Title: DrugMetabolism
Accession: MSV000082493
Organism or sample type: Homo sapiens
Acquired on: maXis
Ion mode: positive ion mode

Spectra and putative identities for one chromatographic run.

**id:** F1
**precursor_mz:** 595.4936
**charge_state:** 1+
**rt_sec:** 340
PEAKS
  577.4822 <100%> = C36H65O5+ (loss of H2O)
  592.4611 <59%>
  559.4692 <48%> = C36H63O4+ (loss of 2 H2O)
  578.4880 <39%>
  435.3429 <33%> = C27H47O4+ (loss of C9H20O2)
  391.3591 <32%> = C26H47O2+
  593.4748 <29%>
  561.4887 <28%>
  279.2305 <26%> = C18H31O2+
  575.4695 <22%>
  405.3693 <21%> = C27H49O2+ (loss of C9H18O4)
  169.1210 <18%> = C10H17O2+
  560.4722 <17%>
  376.3668 <13%>
  281.2448 <12%> = C18H33O2+
  406.3702 <12%>
  375.3633 <12%> = C26H47O+
  403.3544 <12%> = C27H47O2+ (loss of C9H20O4)
  277.2194 <12%>
  203.1285 <11%> = C10H19O4+
  579.4926 <11%>
  557.4609 <10%>
  263.2322 <10%>
  245.2274 <10%> = C18H29+
  407.3854 <10%> = C27H51O2+ (loss of C9H16O4)
  161.1307 <9%> = C12H17+
  419.3510 <9%> = C27H47O3+ (loss of C9H20O3)
  137.0951 <9%> = C9H13O+
ID: Ion formula probably C36H67O6+.

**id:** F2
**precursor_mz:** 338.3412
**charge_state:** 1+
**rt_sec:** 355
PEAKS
  338.3415 <100%> = C22H44NO+ precursor
  321.3163 <17%> = C22H41O+ (loss of NH3)
  97.1005 <13%> = C7H13+
  303.3049 <12%> = C22H39+ (loss of H2O + NH3)
  111.1159 <7%> = C8H15+
  83.0849 <7%> = C6H11+
  135.1147 <6%> = C10H15+
  177.1618 <6%> = C13H21+ (loss of C9H23NO)
  322.3166 <6%>
  149.1289 <5%>
  137.1326 <5%> = C10H17+
  139.1125 <5%> = C9H15O+ (loss of C13H29N)
  128.1056 <4%> = C7H14NO+
  163.1474 <4%> = C12H19+ (loss of C10H25NO)
  296.2946 <4%> = C19H38NO+ (loss of C3H6)
  123.1160 <4%> = C9H15+
  125.1310 <4%> = C9H17+
  254.2466 <4%> = C16H32NO+ (loss of C6H12)
  198.1823 <3%> = C12H24NO+ (loss of C10H20)
  184.1672 <3%> = C11H22NO+ (loss of C11H22)
  170.1539 <3%> = C10H20NO+ (loss of C12H24)
  153.1264 <3%> = C10H17O+ (loss of C12H27N)
  109.0986 <3%>
  97.0662 <3%>
  81.0685 <2%> = C6H9+
  95.0825 <2%>
  153.1629 <2%> = C11H21+ (loss of C11H23NO)
  205.1949 <2%>
ID: Ion C22H44NO+, likely [M+H]+ of C22H43NO; structure open. Likely class: Fatty Acyls.

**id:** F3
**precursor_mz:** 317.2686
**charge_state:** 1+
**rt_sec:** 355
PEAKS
  263.2362 <100%> = C18H31O+ (loss of 3 H2O)
  245.2254 <69%> = C18H29+ (loss of H8O4)
  83.0852 <68%> = C6H11+
  155.1435 <60%> = C10H19O+ (loss of C8H18O3)
  111.1163 <54%> = C8H15+
  97.1010 <52%> = C7H13+
  81.0703 <48%> = C6H9+
  109.1008 <44%> = C8H13+
  281.2534 <39%>
  299.2546 <37%> = C18H35O3+ (loss of H2O)
  253.2494 <35%> = C17H33O+ (loss of CH2O2 + H2O)
  123.1176 <31%> = C9H15+ (loss of C9H22O4)
  95.0842 <28%> = C7H11+
  179.1431 <28%>
  282.2506 <27%>
  161.1314 <26%> = C12H17+ (loss of C6H20O4)
  137.0948 <26%> = C9H13O+ (loss of C9H24O3)
  155.1086 <26%>
  163.1488 <25%> = C12H19+ (loss of C6H18O4)
  137.1342 <25%>
  133.0987 <24%>
  141.1281 <24%> = C9H17O+ (loss of C9H20O3)
  169.1264 <24%>
  85.0997 <24%> = C6H13+
  139.1454 <22%>
  119.0854 <21%> = C9H11+ (loss of C9H26O4)
  147.1178 <21%> = C11H15+ (loss of C7H22O4)
  125.1365 <21%>
ID: Ion formula probably C18H37O4+. Likely class: Fatty Acyls.

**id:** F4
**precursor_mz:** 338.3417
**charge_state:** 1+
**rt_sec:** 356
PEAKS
  338.3419 <100%> = C22H44NO+ precursor
  321.3148 <29%> = C22H41O+ (loss of NH3)
  303.3017 <11%> = C22H39+ (loss of H2O + NH3)
  149.1323 <8%> = C11H17+ (loss of C11H27NO)
  83.0844 <7%> = C6H11+
  109.1014 <6%> = C8H13+
  114.0900 <5%> = C6H12NO+
  97.0982 <5%>
  128.1062 <5%> = C7H14NO+
  139.1098 <5%> = C9H15O+ (loss of C13H29N)
  121.1012 <5%> = C9H13+
  135.1156 <5%> = C10H15+
  322.3200 <5%>
  125.1313 <4%> = C9H17+
  111.0791 <4%> = C7H11O+
  198.1833 <4%> = C12H24NO+ (loss of C10H20)
  142.1260 <4%>
  177.1630 <3%> = C13H21+ (loss of C9H23NO)
  81.0683 <3%> = C6H9+
  304.3067 <3%>
  125.0939 <3%> = C8H13O+
  156.1387 <3%> = C9H18NO+ (loss of C13H26)
  296.2928 <2%> = C19H38NO+ (loss of C3H6)
  240.2326 <2%> = C15H30NO+ (loss of C7H14)
  254.2495 <2%>
  163.1463 <2%> = C12H19+ (loss of C10H25NO)
  268.2626 <2%> = C17H34NO+ (loss of C5H10)
  226.2183 <2%>
ID: Ion C22H44NO+, likely [M+H]+ of C22H43NO; structure open. Likely class: Fatty Acyls.

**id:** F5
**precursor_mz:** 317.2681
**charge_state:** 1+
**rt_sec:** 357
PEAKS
  97.0999 <100%> = C7H13+
  299.2584 <85%> = C18H35O3+ (loss of H2O)
  245.2264 <77%> = C18H29+ (loss of H8O4)
  175.1479 <58%>
  83.0849 <54%> = C6H11+
  281.2474 <53%> = C18H33O2+ (loss of 2 H2O)
  147.1179 <49%>
  111.1153 <47%> = C8H15+
  263.2312 <46%>
  253.2521 <42%> = C17H33O+ (loss of CH2O2 + H2O)
  169.1229 <39%> = C10H17O2+ (loss of C8H20O2)
  149.1306 <38%> = C11H17+ (loss of C7H20O4)
  161.1331 <35%> = C12H17+ (loss of C6H20O4)
  151.1097 <34%> = C10H15O+ (loss of C8H22O3)
  155.1409 <31%> = C10H19O+ (loss of C8H18O3)
  165.1251 <31%> = C11H17O+ (loss of C7H20O3)
  264.2422 <27%>
  153.1267 <26%> = C10H17O+ (loss of C8H20O3)
  183.1382 <25%>
  219.2067 <25%>
  125.1300 <24%>
  109.1005 <24%> = C8H13+
  81.0690 <24%> = C6H9+
  167.1820 <24%>
  282.2502 <23%>
  167.1440 <21%> = C11H19O+ (loss of C7H18O3)
  137.0957 <21%> = C9H13O+ (loss of C9H24O3)
  300.2646 <20%>
ID: Ion C18H37O4+, likely [M+H]+ of C18H36O4; structure open. Likely class: Fatty Acyls.

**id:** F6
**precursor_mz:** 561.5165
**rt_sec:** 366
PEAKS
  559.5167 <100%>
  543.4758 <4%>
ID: Not annotated.

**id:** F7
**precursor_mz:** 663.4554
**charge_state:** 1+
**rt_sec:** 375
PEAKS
  663.4536 <100%> = C42H64O4P+ precursor
  495.2640 <57%> = C30H40O4P+ (loss of C12H24)
  551.3279 <55%> = C34H48O4P+ (loss of C8H16)
  607.3945 <48%> = C38H56O4P+ (loss of C4H8)
  552.3353 <26%>
  608.3978 <20%>
  383.1364 <17%> = C22H24O4P+
  439.2039 <16%> = C26H32O4P+
  496.2659 <16%>
  625.4203 <15%>
  440.2032 <12%>
  327.0796 <11%>
  624.4674 <10%>
  625.4808 <10%>
  607.5045 <8%>
  661.5460 <8%>
  609.3835 <7%>
  498.9888 <7%>
  608.3524 <6%>
  80.9488 <6%>
  627.4981 <6%>
  123.0842 <6%>
  300.9833 <6%>
  605.5071 <6%>
  376.9799 <5%>
  626.4258 <5%>
  496.3497 <5%>
  426.8478 <5%>
ID: Level 3: C42H63O4P | [M+H]+ | Tris(2,4-di-tert-butylphenyl)phosphate or isomer | CC(C)(C)c1ccc(OP(=O)(Oc2ccc(C(C)(C)C)cc2C(C)(C)C)Oc2ccc(C(C)(C)C)cc2C(C)(C)C)c(C(C)(C)C)c1. Class: Organic phosphoric acids and derivatives.
